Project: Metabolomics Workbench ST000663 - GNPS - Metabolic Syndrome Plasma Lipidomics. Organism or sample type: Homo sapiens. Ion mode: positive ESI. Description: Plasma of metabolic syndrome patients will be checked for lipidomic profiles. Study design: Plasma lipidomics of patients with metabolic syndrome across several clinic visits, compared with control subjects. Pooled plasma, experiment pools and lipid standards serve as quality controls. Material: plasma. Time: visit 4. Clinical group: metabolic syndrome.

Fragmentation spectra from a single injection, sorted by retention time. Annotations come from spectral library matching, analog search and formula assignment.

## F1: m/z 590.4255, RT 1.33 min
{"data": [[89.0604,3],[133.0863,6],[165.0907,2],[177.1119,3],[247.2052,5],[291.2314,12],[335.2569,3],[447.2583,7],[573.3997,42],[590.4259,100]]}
Ion C31H60NO9+, likely [M+NH4]+ of C31H56O9; structure open. Class: Phenol ethers.
Possible structures for C31H56O9 [M+NH4]+ (probability): 43% CCCCCCCCCc1ccc(OCCOCCOCCOCCOCCOCCOCCOCCO)cc1; 11% CCCCCCC(C)(C)c1ccc(OCCOCCOCCOCCOCCOCCOCCOCCO)cc1; 4% CCCCC(CCCC)c1ccc(OCCOCCOCCOCCOCCOCCOCCOCCO)cc1; 4% CCC(C)CCC(CC)c1ccc(OCCOCCOCCOCCOCCOCCOCCOCCO)cc1; 38% other
Peak assignments: 165.0907 = C10H13O2+; 247.2052 = C17H27O+; 291.2314 = C19H31O2+; 447.2583 = C22H39O9+; 573.3997 = C31H57O9+ loss of NH3; 590.4259 = precursor

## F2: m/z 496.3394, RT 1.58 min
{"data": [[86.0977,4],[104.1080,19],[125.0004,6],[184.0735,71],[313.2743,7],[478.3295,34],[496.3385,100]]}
lysophosphatidylcholine; LPC 16:0; C24H50NO7P; [M+H]+.
Peak assignments: 104.1080 = C5H14NO+; 125.0004 = C2H6O4P+; 184.0735 = C5H15NO4P+; 313.2743 = C19H37O3+; 478.3295 = C24H49NO6P+ loss of H2O; 496.3385 = precursor

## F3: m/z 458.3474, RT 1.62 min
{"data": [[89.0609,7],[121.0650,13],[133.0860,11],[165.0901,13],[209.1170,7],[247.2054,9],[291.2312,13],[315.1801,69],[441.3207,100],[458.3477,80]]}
Ion C25H48NO6+, likely [M+NH4]+ of C25H44O6; structure open.
Possible structures for C25H44O6 [M+NH4]+ (probability): 50% CCCCCCC(C)(C)c1ccc(OCCOCCOCCOCCOCCO)cc1; 6% CCCCCCCCCc1ccc(OCCOCCOCCOCCOCCO)cc1; 4% CCC(C)CCC(CC)c1ccc(OCCOCCOCCOCCOCCO)cc1; 4% CCCCCC(C)(CC)c1ccc(OCCOCCOCCOCCOCCO)cc1; 36% other
Peak assignments: 121.0650 = C8H9O+; 165.0901 = C10H13O2+; 209.1170 = C12H17O3+; 247.2054 = C17H27O+; 315.1801 = C16H27O6+; 441.3207 = C25H45O6+ loss of NH3; 458.3477 = precursor

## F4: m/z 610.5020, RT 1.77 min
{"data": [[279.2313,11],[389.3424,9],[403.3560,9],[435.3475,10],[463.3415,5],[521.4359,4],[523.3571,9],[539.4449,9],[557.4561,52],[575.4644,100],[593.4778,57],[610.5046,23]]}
Ion C36H68NO6+, likely [M+NH4]+ of C36H64O6; structure open.
Peak assignments: 279.2313 = C18H31O2+; 389.3424 = C26H45O2+; 403.3560 = C27H47O2+; 435.3475 = C27H47O4+; 521.4359 = C36H57O2+ loss of H11NO4; 539.4449 = C36H59O3+ loss of H9NO3; 557.4561 = C36H61O4+ loss of 2 H2O + NH3; 575.4644 = C36H63O5+ loss of H2O + NH3; 593.4778 = C36H65O6+ loss of NH3; 610.5046 = precursor

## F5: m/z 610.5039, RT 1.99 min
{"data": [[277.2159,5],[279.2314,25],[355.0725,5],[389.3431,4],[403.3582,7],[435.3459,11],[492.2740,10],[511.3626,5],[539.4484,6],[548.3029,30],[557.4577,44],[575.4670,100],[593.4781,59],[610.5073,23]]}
Ion C36H68NO6+, likely [M+NH4]+ of C36H64O6; structure open.
Peak assignments: 277.2159 = C18H29O2+; 279.2314 = C18H31O2+; 389.3431 = C26H45O2+; 403.3582 = C27H47O2+; 435.3459 = C27H47O4+; 539.4484 = C36H59O3+ loss of H9NO3; 557.4577 = C36H61O4+ loss of 2 H2O + NH3; 575.4670 = C36H63O5+ loss of H2O + NH3; 593.4781 = C36H65O6+ loss of NH3; 610.5073 = precursor

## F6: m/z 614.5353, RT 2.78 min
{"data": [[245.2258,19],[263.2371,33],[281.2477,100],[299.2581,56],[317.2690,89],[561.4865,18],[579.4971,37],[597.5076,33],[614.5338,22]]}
Composition C36H72NO6+; not identified further.
Peak assignments: 245.2258 = C18H29+; 263.2371 = C18H31O+; 281.2477 = C18H33O2+; 299.2581 = C18H35O3+; 317.2690 = C18H37O4+; 561.4865 = C36H65O4+ loss of 2 H2O + NH3; 579.4971 = C36H67O5+ loss of H2O + NH3; 597.5076 = C36H69O6+ loss of NH3; 614.5338 = precursor

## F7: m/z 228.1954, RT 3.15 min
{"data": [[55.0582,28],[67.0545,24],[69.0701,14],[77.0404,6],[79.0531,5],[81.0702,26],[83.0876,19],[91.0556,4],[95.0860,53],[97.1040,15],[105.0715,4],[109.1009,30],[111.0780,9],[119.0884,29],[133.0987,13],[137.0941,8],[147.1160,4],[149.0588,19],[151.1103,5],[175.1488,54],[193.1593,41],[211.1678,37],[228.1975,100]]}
Composition C13H26NO2+; not identified further.
Peak assignments: 67.0545 = C5H7+; 69.0701 = C5H9+; 81.0702 = C6H9+; 95.0860 = C7H11+; 109.1009 = C8H13+; 147.1160 = C11H15+ loss of C2H11NO2; 175.1488 = C13H19+ loss of 2 H2O + NH3; 193.1593 = C13H21O+ loss of H2O + NH3; 228.1975 = precursor

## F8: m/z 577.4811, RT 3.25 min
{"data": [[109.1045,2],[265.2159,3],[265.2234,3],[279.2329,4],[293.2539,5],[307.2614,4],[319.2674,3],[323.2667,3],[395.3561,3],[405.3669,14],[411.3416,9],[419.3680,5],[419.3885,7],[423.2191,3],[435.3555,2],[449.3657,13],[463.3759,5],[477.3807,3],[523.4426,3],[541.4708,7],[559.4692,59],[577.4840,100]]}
Composition C36H65O5+; not identified further.
Possible structures for C36H64O5 [M+H]+ (probability): 10% CC1CC(C)(C)C2CCC3(C)C(CCC4C5(C)CCC(C(C)C(O)CC(O)C(O)C(O)CO)C5CCC43C)C2(C)C1; 4% COCC(O)CC1CCCC(C2CCC(C)C3C(O)C4C(C)C5(C)C(O)C(C(C)O)C(C)CC5(C)CC4(C)CC23)C1; 3% CCOC(O)CC1CCC(C2CCC(C)C3C(O)C4C(C)C5(C)C(O)C(C(C)O)C(C)CC5(C)CC4(C)CC23)CC1; 83% other
Peak assignments: 265.2159 = C17H29O2+; 279.2329 = C18H31O2+; 307.2614 = C20H35O2+; 419.3885 = C28H51O2+; 449.3657 = C28H49O4+; 463.3759 = C29H51O4+; 559.4692 = C36H63O4+ loss of H2O; 577.4840 = precursor

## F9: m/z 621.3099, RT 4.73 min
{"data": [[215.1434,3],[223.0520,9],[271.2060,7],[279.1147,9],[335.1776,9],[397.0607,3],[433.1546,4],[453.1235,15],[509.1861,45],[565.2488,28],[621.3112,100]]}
Ion C33H51O7P2+, likely [M+H]+ of C33H50O7P2; structure open.
Possible structures for C33H50O7P2 [M+H]+ (probability): 30% CC(C)(C)c1ccc(OP2OCC3(CO2)COP(=O)(Oc2ccc(C(C)(C)C)cc2C(C)(C)C)OC3)c(C(C)(C)C)c1; 4% CC(C)(C)c1ccc(OP2(=O)OCC3(CO2)COP(=O)(c2ccc(C(C)(C)C)cc2C(C)(C)C)OC3)c(C(C)(C)C)c1 (in silico); 66% other
Peak assignments: 215.1434 = C15H19O+; 223.0520 = C11H12O3P+; 271.2060 = C19H27O+; 279.1147 = C15H20O3P+; 397.0607 = C17H19O7P2+; 433.1546 = C19H31O7P2+; 453.1235 = C21H27O7P2+; 509.1861 = C25H35O7P2+; 565.2488 = C29H43O7P2+ loss of C4H8; 621.3112 = precursor

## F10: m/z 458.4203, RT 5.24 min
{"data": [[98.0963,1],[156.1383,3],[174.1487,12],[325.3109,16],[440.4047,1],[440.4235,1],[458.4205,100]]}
Ion C27H56NO4+, likely [M+H]+ of C27H55NO4; structure open. Class: Fatty Acyls.
Possible structures for C27H55NO4 [M+H]+ (probability): 10% CCCCCCCCCCCCCCCCCC(=O)OC(C)CN(CC(C)O)CC(C)O (in silico); 90% other
Peak assignments: 98.0963 = C6H12N+; 156.1383 = C9H18NO+; 174.1487 = C9H20NO2+; 325.3109 = C21H41O2+; 458.4205 = precursor

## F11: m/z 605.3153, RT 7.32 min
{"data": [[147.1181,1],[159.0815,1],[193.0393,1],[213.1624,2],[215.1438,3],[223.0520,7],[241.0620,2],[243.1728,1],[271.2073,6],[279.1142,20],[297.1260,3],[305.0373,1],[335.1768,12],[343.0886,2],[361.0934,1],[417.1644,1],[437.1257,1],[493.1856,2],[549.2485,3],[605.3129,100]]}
Putatively Bis (2,4-di-tert-butylphenyl) pentaerythritol diphosphite (C33H50O6P2, [M+H]+): CC(C)(C)c1ccc(OP2OCC3(CO2)COP(Oc2ccc(C(C)(C)C)cc2C(C)(C)C)OC3)c(C(C)(C)C)c1 Isomers are not excluded.
Peak assignments: 159.0815 = C11H11O+; 215.1438 = C15H19O+; 223.0520 = C11H12O3P+; 271.2073 = C19H27O+; 605.3129 = precursor

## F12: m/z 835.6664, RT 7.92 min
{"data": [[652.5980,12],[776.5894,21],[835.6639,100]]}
[M+Na]+ of SM 42:2;O2, C47H93N2O6P.
Peak assignments: 776.5894 = C44H84NNaO6P+ loss of C3H9N; 835.6639 = precursor

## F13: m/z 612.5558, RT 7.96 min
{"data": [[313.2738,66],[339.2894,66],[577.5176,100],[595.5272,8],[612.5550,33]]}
[M+NH4]+ of DG 16:0_18:1, C37H70O5 (rule-based lipid annotation). Double-bond positions are not determined.
Peak assignments: 313.2738 = C19H37O3+; 339.2894 = C21H39O3+; 577.5176 = C37H69O4+ loss of H2O + NH3; 595.5272 = C37H71O5+ loss of NH3; 612.5550 = precursor

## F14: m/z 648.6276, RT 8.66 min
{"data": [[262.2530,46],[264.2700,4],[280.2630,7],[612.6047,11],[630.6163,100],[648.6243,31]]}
Ion C42H82NO3+, likely [M+H]+ of C42H81NO3; structure open.
Peak assignments: 262.2530 = C18H32N+; 264.2700 = C18H34N+; 280.2630 = C18H34NO+; 612.6047 = C42H78NO+ loss of 2 H2O; 630.6163 = C42H80NO2+ loss of H2O; 648.6243 = precursor

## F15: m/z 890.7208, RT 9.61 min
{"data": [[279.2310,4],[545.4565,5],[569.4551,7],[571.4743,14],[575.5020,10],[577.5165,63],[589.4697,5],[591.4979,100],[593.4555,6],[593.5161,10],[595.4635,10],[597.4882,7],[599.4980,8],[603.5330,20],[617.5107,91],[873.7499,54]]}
Best ion formula, uncertain: C57H96NO6+.
Peak assignments: 279.2310 = C18H31O2+; 545.4565 = C35H61O4+; 569.4551 = C37H61O4+; 571.4743 = C37H63O4+; 575.5020 = C37H67O4+; 577.5165 = C37H69O4+; 591.4979 = C37H67O5+; 593.4555 = C39H61O4+; 593.5161 = C37H69O5+; 597.4882 = C39H65O4+; 603.5330 = C39H71O4+; 617.5107 = C39H69O5+

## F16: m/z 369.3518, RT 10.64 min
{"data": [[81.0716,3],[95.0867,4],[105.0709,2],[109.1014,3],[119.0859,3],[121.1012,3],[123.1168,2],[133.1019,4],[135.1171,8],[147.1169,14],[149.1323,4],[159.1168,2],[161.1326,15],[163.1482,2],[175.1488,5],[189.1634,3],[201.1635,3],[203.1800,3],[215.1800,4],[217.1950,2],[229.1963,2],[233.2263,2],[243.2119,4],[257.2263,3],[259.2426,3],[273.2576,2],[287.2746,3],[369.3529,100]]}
Composition C27H45+; not identified further.
Peak assignments: 95.0867 = C7H11+; 105.0709 = C8H9+; 109.1014 = C8H13+; 119.0859 = C9H11+; 121.1012 = C9H13+; 123.1168 = C9H15+; 133.1019 = C10H13+; 135.1171 = C10H15+; 147.1169 = C11H15+; 149.1323 = C11H17+; 159.1168 = C12H15+; 161.1326 = C12H17+; 163.1482 = C12H19+; 175.1488 = C13H19+; 189.1634 = C14H21+; 201.1635 = C15H21+; 203.1800 = C15H23+; 215.1800 = C16H23+; 217.1950 = C16H25+; 229.1963 = C17H25+; 233.2263 = C17H29+; 243.2119 = C18H27+; 257.2263 = C19H29+; 259.2426 = C19H31+; 273.2576 = C20H33+ loss of C7H12; 287.2746 = C21H35+ loss of C6H10; 369.3529 = precursor

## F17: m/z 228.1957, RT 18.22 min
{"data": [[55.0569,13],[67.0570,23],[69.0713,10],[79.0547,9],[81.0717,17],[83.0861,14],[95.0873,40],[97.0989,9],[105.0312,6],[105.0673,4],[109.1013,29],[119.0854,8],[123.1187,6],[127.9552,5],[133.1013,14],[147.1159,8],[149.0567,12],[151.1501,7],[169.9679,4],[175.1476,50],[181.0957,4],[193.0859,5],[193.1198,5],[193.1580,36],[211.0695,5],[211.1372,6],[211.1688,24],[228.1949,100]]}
Composition C13H26NO2+; not identified further.
Peak assignments: 79.0547 = C6H7+; 83.0861 = C6H11+; 109.1013 = C8H13+; 119.0854 = C9H11+; 133.1013 = C10H13+ loss of C3H13NO2; 147.1159 = C11H15+ loss of C2H11NO2; 175.1476 = C13H19+ loss of 2 H2O + NH3; 193.1580 = C13H21O+ loss of H2O + NH3; 211.1688 = C13H23O2+ loss of NH3; 228.1949 = precursor
